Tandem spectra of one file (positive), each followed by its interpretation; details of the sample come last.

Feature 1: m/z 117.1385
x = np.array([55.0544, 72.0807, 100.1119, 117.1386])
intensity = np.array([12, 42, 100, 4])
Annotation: C6H17N2+; most likely C6H16N2 as [M+H]+. No structure assigned. Class: Organonitrogen compounds. Confidence 0.99. Eluted at 8.3 min.
Peak assignments: m/z 55.0544 C4H7+ (loss of C2H10N2); m/z 72.0807 C4H10N+ (loss of C2H7N); m/z 100.1119 C6H14N+ (loss of NH3); m/z 117.1386 C6H17N2+ precursor

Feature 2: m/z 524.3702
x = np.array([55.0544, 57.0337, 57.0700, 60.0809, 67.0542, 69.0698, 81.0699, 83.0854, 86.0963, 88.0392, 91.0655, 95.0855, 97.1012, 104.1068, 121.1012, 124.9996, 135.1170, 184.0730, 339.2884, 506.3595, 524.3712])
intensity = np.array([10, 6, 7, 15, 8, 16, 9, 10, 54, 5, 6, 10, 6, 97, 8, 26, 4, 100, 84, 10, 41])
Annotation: Level 3: LPC 18:0 | C26H54NO7P | [M+H]+. Eluted at 8.3 min.
Peak assignments: m/z 55.0544 C4H7+; m/z 57.0337 C3H5O+; m/z 57.0700 C4H9+; m/z 60.0809 C3H10N+; m/z 67.0542 C5H7+; m/z 69.0698 C5H9+; m/z 81.0699 C6H9+; m/z 83.0854 C6H11+; m/z 86.0963 C5H12N+; m/z 88.0392 C3H6NO2+; m/z 95.0855 C7H11+; m/z 97.1012 C7H13+; m/z 104.1068 C5H14NO+; m/z 121.1012 C9H13+; m/z 124.9996 C2H6O4P+; m/z 135.1170 C10H15+; m/z 184.0730 C5H15NO4P+; m/z 339.2884 C21H39O3+ (loss of C5H16NO4P); m/z 506.3595 C26H53NO6P+ (loss of H2O); m/z 524.3712 C26H55NO7P+ precursor

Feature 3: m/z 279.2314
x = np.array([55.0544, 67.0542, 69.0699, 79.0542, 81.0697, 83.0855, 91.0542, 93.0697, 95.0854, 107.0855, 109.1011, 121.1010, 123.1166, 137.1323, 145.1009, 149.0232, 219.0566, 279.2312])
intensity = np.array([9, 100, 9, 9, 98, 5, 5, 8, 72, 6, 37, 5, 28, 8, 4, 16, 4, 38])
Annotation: Ion formula C18H31O2+; adduct and structure open. Confidence 1.00. Eluted at 8.3 min.
Peak assignments: m/z 55.0544 C4H7+; m/z 67.0542 C5H7+; m/z 69.0699 C5H9+; m/z 79.0542 C6H7+; m/z 81.0697 C6H9+ (loss of C12H22O2); m/z 83.0855 C6H11+ (loss of C12H20O2); m/z 91.0542 C7H7+ (loss of C11H24O2); m/z 93.0697 C7H9+ (loss of C11H22O2); m/z 95.0854 C7H11+ (loss of C11H20O2); m/z 107.0855 C8H11+ (loss of C10H20O2); m/z 109.1011 C8H13+ (loss of C10H18O2); m/z 121.1010 C9H13+ (loss of C9H18O2); m/z 123.1166 C9H15+ (loss of C9H16O2); m/z 137.1323 C10H17+ (loss of C8H14O2); m/z 145.1009 C11H13+ (loss of C7H18O2); m/z 279.2312 C18H31O2+ precursor

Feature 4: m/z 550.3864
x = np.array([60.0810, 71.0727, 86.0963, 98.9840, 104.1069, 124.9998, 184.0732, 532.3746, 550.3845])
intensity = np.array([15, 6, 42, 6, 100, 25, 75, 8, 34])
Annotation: Lipid: LPC 20:1 (C28H56NO7P, [M+H]+). Eluted at 8.3 min.
Peak assignments: m/z 60.0810 C3H10N+; m/z 86.0963 C5H12N+; m/z 98.9840 H4O4P+; m/z 104.1069 C5H14NO+; m/z 124.9998 C2H6O4P+; m/z 184.0732 C5H15NO4P+; m/z 532.3746 C28H55NO6P+ (loss of H2O); m/z 550.3845 C28H57NO7P+ precursor

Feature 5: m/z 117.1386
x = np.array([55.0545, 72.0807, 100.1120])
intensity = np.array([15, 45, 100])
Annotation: C6H17N2+; most likely C6H16N2 as [M+H]+. No structure assigned. Confidence 0.99. Eluted at 8.4 min.
Peak assignments: m/z 55.0545 C4H7+ (loss of C2H10N2); m/z 72.0807 C4H10N+ (loss of C2H7N); m/z 100.1120 C6H14N+ (loss of NH3)

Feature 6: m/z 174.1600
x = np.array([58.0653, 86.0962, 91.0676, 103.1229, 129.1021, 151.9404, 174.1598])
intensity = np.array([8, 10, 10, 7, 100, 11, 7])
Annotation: Ion formula C8H20N3O+; adduct and structure open. Confidence 1.00. Eluted at 8.4 min.
Peak assignments: m/z 58.0653 C3H8N+ (loss of C5H12N2O); m/z 86.0962 C5H12N+ (loss of C3H8N2O); m/z 103.1229 C5H15N2+ (loss of C3H5NO); m/z 129.1021 C6H13N2O+ (loss of C2H7N); m/z 174.1598 C8H20N3O+ precursor
Possible structures for C8H19N3O [M+H]+ (probability): 1-[3-(dimethylamino)propyl]-3-ethylurea, CCNC(=O)NCCCN(C)C 0.20; not listed 0.80

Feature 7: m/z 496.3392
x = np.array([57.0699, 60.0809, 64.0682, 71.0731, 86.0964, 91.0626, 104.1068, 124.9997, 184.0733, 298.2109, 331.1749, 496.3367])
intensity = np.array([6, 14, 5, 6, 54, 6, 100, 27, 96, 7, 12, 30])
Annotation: Level 3: LPC 16:0 | C24H50NO7P | [M+H]+. Eluted at 8.4 min.
Peak assignments: m/z 57.0699 C4H9+; m/z 60.0809 C3H10N+; m/z 86.0964 C5H12N+; m/z 104.1068 C5H14NO+; m/z 124.9997 C2H6O4P+; m/z 184.0733 C5H15NO4P+; m/z 496.3367 C24H51NO7P+ precursor

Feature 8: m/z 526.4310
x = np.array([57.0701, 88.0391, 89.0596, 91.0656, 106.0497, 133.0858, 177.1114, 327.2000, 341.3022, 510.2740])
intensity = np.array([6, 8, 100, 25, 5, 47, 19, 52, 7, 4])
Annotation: C27H60NO8+; most likely C27H56O8 as [M+NH4]+. No structure assigned. Class: Organooxygen compounds. Confidence 0.95. Eluted at 8.5 min.
Peak assignments: m/z 57.0701 C4H9+; m/z 327.2000 C14H31O8+ (loss of C13H29N)
Possible structures for C27H56O8 [M+NH4]+ (probability): CCCCCCCCCCCCCOCCOCCOCCOCCOCCOCCOCCO 0.19; CCCCCCCCCCCC(C)OCCOCCOCCOCCOCCOCCOCCO (in silico) 0.10; not listed 0.71

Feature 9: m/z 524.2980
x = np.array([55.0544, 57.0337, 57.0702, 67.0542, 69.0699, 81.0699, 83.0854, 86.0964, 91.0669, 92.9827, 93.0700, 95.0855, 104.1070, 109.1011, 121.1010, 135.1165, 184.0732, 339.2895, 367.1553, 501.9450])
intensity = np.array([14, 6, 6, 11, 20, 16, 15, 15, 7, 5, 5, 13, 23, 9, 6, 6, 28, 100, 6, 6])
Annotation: Lipid LPS 18:1 (C24H46NO9P, [M+H]+); chains and positions are not fixed. Confidence 0.92. Eluted at 8.5 min.
Peak assignments: m/z 55.0544 C4H7+; m/z 57.0337 C3H5O+; m/z 57.0702 C4H9+; m/z 67.0542 C5H7+; m/z 69.0699 C5H9+; m/z 81.0699 C6H9+; m/z 83.0854 C6H11+; m/z 86.0964 C5H12N+; m/z 92.9827 CHO5+; m/z 93.0700 C7H9+; m/z 95.0855 C7H11+; m/z 104.1070 C5H14NO+; m/z 109.1011 C8H13+; m/z 121.1010 C9H13+; m/z 135.1165 C10H15+; m/z 184.0732 C5H15NO4P+; m/z 339.2895 C21H39O3+ (loss of C3H8NO6P)

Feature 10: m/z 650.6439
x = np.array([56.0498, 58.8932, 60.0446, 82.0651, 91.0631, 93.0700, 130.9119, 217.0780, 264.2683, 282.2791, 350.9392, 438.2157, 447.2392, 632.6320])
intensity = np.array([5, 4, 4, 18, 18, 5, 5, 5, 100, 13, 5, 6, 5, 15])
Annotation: Cer 18:1;O2/24:0, C42H83NO3, [M+H]+; ceramide by its class-specific fragments. Eluted at 8.6 min.
Peak assignments: m/z 56.0498 C3H6N+; m/z 60.0446 C2H6NO+; m/z 82.0651 C5H8N+; m/z 264.2683 C18H34N+; m/z 282.2791 C18H36NO+; m/z 632.6320 C42H82NO2+ (loss of H2O)

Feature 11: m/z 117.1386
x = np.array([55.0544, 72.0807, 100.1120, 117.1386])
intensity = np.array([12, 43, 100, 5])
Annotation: C6H17N2+; most likely C6H16N2 as [M+H]+. No structure assigned. Class: Organonitrogen compounds. Confidence 0.99. Eluted at 8.6 min.
Peak assignments: m/z 55.0544 C4H7+ (loss of C2H10N2); m/z 72.0807 C4H10N+ (loss of C2H7N); m/z 100.1120 C6H14N+ (loss of NH3); m/z 117.1386 C6H17N2+ precursor

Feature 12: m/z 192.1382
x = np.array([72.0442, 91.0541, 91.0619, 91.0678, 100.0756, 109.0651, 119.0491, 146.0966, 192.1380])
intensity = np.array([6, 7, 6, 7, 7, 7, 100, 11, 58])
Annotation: [M+H]+ of C12H17NO: DEET, CCN(CC)C(=O)c1cccc(C)c1. Class: Benzene and substituted derivatives. Confidence 0.94. Eluted at 8.6 min.
Peak assignments: m/z 72.0442 C3H6NO+ (loss of C9H12); m/z 91.0541 C7H7+ (*c1cccc(C)c1); m/z 100.0756 C5H10NO+ (*C(=O)N(CC)CC); m/z 109.0651 C7H9O+ (loss of C5H9N); m/z 119.0491 C8H7O+ (*C(=O)c1cccc(C)c1); m/z 146.0966 C10H12N+ (loss of C2H6O); m/z 192.1380 C12H18NO+ precursor
Possible structures for C12H17NO [M+H]+ (probability): DEET, CCN(CC)C(=O)c1cccc(C)c1 0.94; not listed 0.06

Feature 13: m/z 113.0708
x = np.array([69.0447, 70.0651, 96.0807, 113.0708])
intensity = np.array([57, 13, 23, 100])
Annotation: C5H9N2O+; most likely C5H8N2O as [M+H]+. No structure assigned. Confidence 0.93. Eluted at 8.6 min.
Peak assignments: m/z 69.0447 C3H5N2+ (loss of C2H4O); m/z 70.0651 C4H8N+ (loss of HNCO); m/z 113.0708 C5H9N2O+ precursor
Possible structures for C5H8N2O [M+H]+ (probability): OCCn1ccnc1 0.23; not listed 0.77

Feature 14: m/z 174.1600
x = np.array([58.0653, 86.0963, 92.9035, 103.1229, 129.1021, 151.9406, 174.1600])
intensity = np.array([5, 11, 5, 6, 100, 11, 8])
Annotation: Ion formula C8H20N3O+; adduct and structure open. Confidence 1.00. Eluted at 8.6 min.
Peak assignments: m/z 58.0653 C3H8N+ (loss of C5H12N2O); m/z 86.0963 C5H12N+ (loss of C3H8N2O); m/z 103.1229 C5H15N2+ (loss of C3H5NO); m/z 129.1021 C6H13N2O+ (loss of C2H7N); m/z 174.1600 C8H20N3O+ precursor
Possible structures for C8H19N3O [M+H]+ (probability): 1-[3-(dimethylamino)propyl]-3-ethylurea, CCNC(=O)NCCCN(C)C 0.20; not listed 0.80

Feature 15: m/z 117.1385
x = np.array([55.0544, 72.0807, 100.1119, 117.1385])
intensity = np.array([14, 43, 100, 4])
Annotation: C6H17N2+; most likely C6H16N2 as [M+H]+. No structure assigned. Confidence 0.99. Eluted at 8.6 min.
Peak assignments: m/z 55.0544 C4H7+ (loss of C2H10N2); m/z 72.0807 C4H10N+ (loss of C2H7N); m/z 100.1119 C6H14N+ (loss of NH3); m/z 117.1385 C6H17N2+ precursor

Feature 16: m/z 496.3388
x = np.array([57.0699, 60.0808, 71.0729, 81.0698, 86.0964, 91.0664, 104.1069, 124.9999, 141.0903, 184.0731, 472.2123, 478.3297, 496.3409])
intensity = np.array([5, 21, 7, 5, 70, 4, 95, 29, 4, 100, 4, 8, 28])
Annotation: Lipid: LPC 16:0 (C24H50NO7P, [M+H]+). Eluted at 8.7 min.
Peak assignments: m/z 57.0699 C4H9+; m/z 60.0808 C3H10N+; m/z 81.0698 C6H9+; m/z 86.0964 C5H12N+; m/z 104.1069 C5H14NO+; m/z 124.9999 C2H6O4P+; m/z 141.0903 C8H13O2+; m/z 184.0731 C5H15NO4P+; m/z 478.3297 C24H49NO6P+ (loss of H2O); m/z 496.3409 C24H51NO7P+ precursor

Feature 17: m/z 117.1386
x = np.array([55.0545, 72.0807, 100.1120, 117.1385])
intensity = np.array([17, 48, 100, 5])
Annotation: C6H17N2+; most likely C6H16N2 as [M+H]+. No structure assigned. Class: Organonitrogen compounds. Confidence 0.99. Eluted at 8.7 min.
Peak assignments: m/z 55.0545 C4H7+ (loss of C2H10N2); m/z 72.0807 C4H10N+ (loss of C2H7N); m/z 100.1120 C6H14N+ (loss of NH3); m/z 117.1385 C6H17N2+ precursor

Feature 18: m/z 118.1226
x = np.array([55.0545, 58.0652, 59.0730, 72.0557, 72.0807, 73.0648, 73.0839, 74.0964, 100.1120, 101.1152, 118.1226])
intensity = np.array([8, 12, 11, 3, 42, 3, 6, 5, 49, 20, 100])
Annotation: C6H16NO+; most likely C6H15NO as [M+H]+. No structure assigned. Confidence 0.99. Eluted at 8.7 min.
Peak assignments: m/z 55.0545 C4H7+ (loss of C2H9NO); m/z 58.0652 C3H8N+ (loss of C3H8O); m/z 72.0807 C4H10N+ (loss of C2H6O); m/z 73.0648 C4H9O+ (loss of C2H7N); m/z 74.0964 C4H12N+ (loss of C2H4O); m/z 100.1120 C6H14N+ (loss of H2O); m/z 118.1226 C6H16NO+ precursor
Possible structures for C6H15NO [M+H]+ (probability): N,N-Diethylethanolamine, CCN(CC)CCO 0.38; 3-(ethylamino)butan-2-ol, CCNC(C)C(C)O 0.07; not listed 0.55

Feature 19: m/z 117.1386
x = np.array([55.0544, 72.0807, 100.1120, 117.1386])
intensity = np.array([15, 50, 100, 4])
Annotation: C6H17N2+; most likely C6H16N2 as [M+H]+. No structure assigned. Class: Organonitrogen compounds. Confidence 0.99. Eluted at 8.8 min.
Peak assignments: m/z 55.0544 C4H7+ (loss of C2H10N2); m/z 72.0807 C4H10N+ (loss of C2H7N); m/z 100.1120 C6H14N+ (loss of NH3); m/z 117.1386 C6H17N2+ precursor

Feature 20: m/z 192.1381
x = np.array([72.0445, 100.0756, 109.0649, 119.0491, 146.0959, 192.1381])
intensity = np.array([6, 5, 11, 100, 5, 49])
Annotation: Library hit: DEET; C12H17NO; [M+H]+; CCN(CC)C(=O)c1cccc(C)c1. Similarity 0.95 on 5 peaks. Eluted at 8.8 min.
Peak assignments: m/z 72.0445 C3H6NO+ (loss of C9H12); m/z 100.0756 C5H10NO+ (*C(=O)N(CC)CC); m/z 109.0649 C7H9O+ (loss of C5H9N); m/z 119.0491 C8H7O+ (*C(=O)c1cccc(C)c1); m/z 192.1381 C12H18NO+ precursor

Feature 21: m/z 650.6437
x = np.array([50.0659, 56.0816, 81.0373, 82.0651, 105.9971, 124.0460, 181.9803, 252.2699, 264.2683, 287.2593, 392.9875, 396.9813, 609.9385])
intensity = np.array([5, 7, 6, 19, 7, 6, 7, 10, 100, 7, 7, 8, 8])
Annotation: C42H84NO3+; most likely C42H83NO3 as [M+H]+. No structure assigned. Class: Sphingolipids. Confidence 1.00. Eluted at 8.8 min.
Peak assignments: m/z 82.0651 C5H8N+; m/z 264.2683 C18H34N+

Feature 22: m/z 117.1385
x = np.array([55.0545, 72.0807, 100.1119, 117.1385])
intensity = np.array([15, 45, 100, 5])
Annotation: C6H17N2+; most likely C6H16N2 as [M+H]+. No structure assigned. Confidence 0.99. Eluted at 8.8 min.
Peak assignments: m/z 55.0545 C4H7+ (loss of C2H10N2); m/z 72.0807 C4H10N+ (loss of C2H7N); m/z 100.1119 C6H14N+ (loss of NH3); m/z 117.1385 C6H17N2+ precursor

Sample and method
Organism or sample type: Mus musculus
Instrument: Q Exactive
Sample: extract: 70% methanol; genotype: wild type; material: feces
Project: BAAT knockout mouse metabolome
Keywords: Mouse, bile acid, BAAT
MassIVE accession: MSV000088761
